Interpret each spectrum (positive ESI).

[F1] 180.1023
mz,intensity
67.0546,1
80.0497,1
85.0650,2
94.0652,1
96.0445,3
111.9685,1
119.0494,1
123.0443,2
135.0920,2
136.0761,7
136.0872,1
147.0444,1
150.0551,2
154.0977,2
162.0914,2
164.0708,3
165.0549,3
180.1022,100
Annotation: The ion is C10H14NO2+. Confidence 0.98. tR 29 s.
Peaks: 67.0546 C5H7+ | 80.0497 C5H6N+ | 85.0650 C5H9O+ | 94.0652 C6H8N+ | 96.0445 C5H6NO+ | 119.0494 C8H7O+ | 123.0443 C7H7O2+ | 136.0761 C8H10NO+ | 150.0551 C8H8NO2+ | 162.0914 C10H12NO+ | 164.0708 C9H10NO2+ | 180.1022 C10H14NO2+ (precursor)

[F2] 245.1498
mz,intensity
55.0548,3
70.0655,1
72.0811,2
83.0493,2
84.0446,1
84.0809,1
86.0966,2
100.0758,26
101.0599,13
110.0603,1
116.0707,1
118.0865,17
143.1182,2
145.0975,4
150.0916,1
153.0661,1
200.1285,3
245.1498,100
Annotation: The ion is C11H21N2O4+. Confidence 0.98. tR 31 s.
Peaks: 55.0548 C4H7+ | 70.0655 C4H8N+ | 72.0811 C4H10N+ | 83.0493 C5H7O+ | 84.0446 C4H6NO+ | 84.0809 C5H10N+ | 86.0966 C5H12N+ | 100.0758 C5H10NO+ | 101.0599 C5H9O2+ | 118.0865 C5H12NO2+ | 143.1182 C7H15N2O+ | 145.0975 C6H13N2O2+ | 200.1285 C10H18NO3+ | 245.1498 C11H21N2O4+ (precursor)

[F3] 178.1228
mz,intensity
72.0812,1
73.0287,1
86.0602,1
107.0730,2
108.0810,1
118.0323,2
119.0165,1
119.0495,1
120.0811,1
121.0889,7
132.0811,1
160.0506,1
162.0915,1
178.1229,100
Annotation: The ion is C11H16NO+. Confidence 0.95. tR 31 s.
Peaks: 72.0812 C4H10N+ | 86.0602 C4H8NO+ | 107.0730 C7H9N+• | 108.0810 C7H10N+ | 119.0495 C8H7O+ | 120.0811 C8H10N+ | 121.0889 C8H11N+• | 132.0811 C9H10N+ | 162.0915 C10H12NO+ | 178.1229 C11H16NO+ (precursor)

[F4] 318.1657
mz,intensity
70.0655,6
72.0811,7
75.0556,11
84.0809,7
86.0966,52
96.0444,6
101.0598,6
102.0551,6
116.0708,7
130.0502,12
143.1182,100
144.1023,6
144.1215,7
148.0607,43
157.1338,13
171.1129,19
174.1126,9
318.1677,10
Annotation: Ion C13H24N3O6+, likely [M+H]+ of C13H23N3O6; structure open. Confidence 0.96. tR 32 s.
Peaks: 70.0655 C4H8N+ | 72.0811 C4H10N+ | 75.0556 C2H7N2O+ | 84.0809 C5H10N+ | 86.0966 C5H12N+ | 96.0444 C5H6NO+ | 101.0598 C5H9O2+ | 102.0551 C4H8NO2+ | 116.0708 C5H10NO2+ | 130.0502 C5H8NO3+ | 143.1182 C7H15N2O+ | 144.1023 C7H14NO2+ | 148.0607 C5H10NO4+ | 157.1338 C8H17N2O+ | 171.1129 C8H15N2O2+ | 174.1126 C8H16NO3+ | 318.1677 C13H24N3O6+ (precursor)

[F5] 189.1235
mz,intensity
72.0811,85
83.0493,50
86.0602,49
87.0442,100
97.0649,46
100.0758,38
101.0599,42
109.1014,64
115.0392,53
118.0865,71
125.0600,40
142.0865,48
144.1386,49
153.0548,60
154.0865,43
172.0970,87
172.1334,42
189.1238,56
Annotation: The ion is C8H17N2O3+. Confidence 1.00. tR 32 s.
Peaks: 72.0811 C4H10N+ | 83.0493 C5H7O+ | 86.0602 C4H8NO+ | 87.0442 C4H7O2+ | 97.0649 C6H9O+ | 100.0758 C5H10NO+ | 101.0599 C5H9O2+ | 115.0392 C5H7O3+ | 118.0865 C5H12NO2+ | 125.0600 C7H9O2+ | 142.0865 C7H12NO2+ | 154.0865 C8H12NO2+ | 172.0970 C8H14NO3+ | 189.1238 C8H17N2O3+ (precursor)

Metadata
Species: Homo sapiens
MS platform: Q Exactive
Study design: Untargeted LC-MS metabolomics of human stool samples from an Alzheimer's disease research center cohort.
Material: stool
Data set: U19 Stanford ADRC Samples
Tags: metabolomics, stool samples
